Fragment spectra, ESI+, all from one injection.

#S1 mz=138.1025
97.076:7 C5H9N2+ (loss of C2H3N)|100.931:3|109.866:4|111.055:6|121.076:10 C7H9N2+ (loss of NH3)|138.102:100 precursor
Result: Ion formula C7H12N3+; adduct and structure open. Retention time: 569 s.

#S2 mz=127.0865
58.065:8 C3H8N+ (loss of C3H3NO)|59.061:26 C2H7N2+ (loss of C4H4O)|68.050:7 C4H6N+ (loss of C2H5NO)|69.033:9 C4H5O+ (loss of C2H6N2)|69.070:8 C5H9+ (loss of CH2N2O)|81.045:7 C4H5N2+ (loss of C2H6O)|82.065:8 C5H8N+ (loss of CH3NO)|83.060:26 C4H7N2+ (loss of C2H4O)|85.076:7 C4H9N2+ (loss of C2H2O)|86.096:12|109.076:24 C6H9N2+ (loss of H2O)|110.060:11 C6H8NO+ (loss of NH3)|110.096:20|114.916:7|127.087:100 precursor
Result: Ion formula C6H11N2O+; adduct and structure open. Retention time: 579 s.

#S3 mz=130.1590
53.002:1|57.070:11 C4H9+ (loss of C4H11N)|59.060:4|70.065:1|71.897:1|72.080:1 C4H10N+ (loss of C4H10)|73.104:1|74.096:7 C4H12N+ (loss of C4H8)|87.004:2|88.112:19 C5H14N+ (loss of C3H6)|113.964:1|120.942:1|130.159:100 precursor
Result: Ion formula C8H20N+; adduct and structure open. Retention time: 583 s.

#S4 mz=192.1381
77.925:4|91.055:4 C7H7+|109.065:11 C7H9O+ (loss of C5H9N)|119.049:100 C8H7O+ (loss of C4H11N)|192.138:62 precursor
Result: Ion formula C12H18NO+; adduct and structure open. Class: Benzene and substituted derivatives. Retention time: 586 s.

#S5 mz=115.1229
55.054:16 C4H7+ (loss of C2H8N2)|56.050:8 C3H6N+ (loss of C3H9N)|57.070:5 C4H9+ (loss of C2H6N2)|58.065:7 C3H8N+ (loss of C3H7N)|59.061:18 C2H7N2+ (loss of C4H8)|65.889:2|69.890:3|70.065:10 C4H8N+ (loss of C2H7N)|72.081:100 C4H10N+ (loss of C2H5N)|73.076:13 C3H9N2+ (loss of C3H6)|74.060:7|74.096:35 C4H12N+ (loss of C2H3N)|80.034:3|98.060:5|98.096:12 C6H12N+ (loss of NH3)|100.028:2|108.894:3|115.123:46 precursor
Result: Ion formula C6H15N2+; adduct and structure open. Retention time: 589 s.

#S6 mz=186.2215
57.070:10 C4H9+|57.073:1|74.096:7 C4H12N+|121.966:4|130.159:22 C8H20N+ (loss of C4H8)|186.221:100 precursor
Result: Ion formula C12H28N+; adduct and structure open. Retention time: 594 s.

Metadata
Organism: Mus musculus
MS platform: Q Exactive
Run details: genotype: Baat knockout; material: kidney; extract: 70% methanol
Project: BAAT knockout mouse metabolome
MassIVE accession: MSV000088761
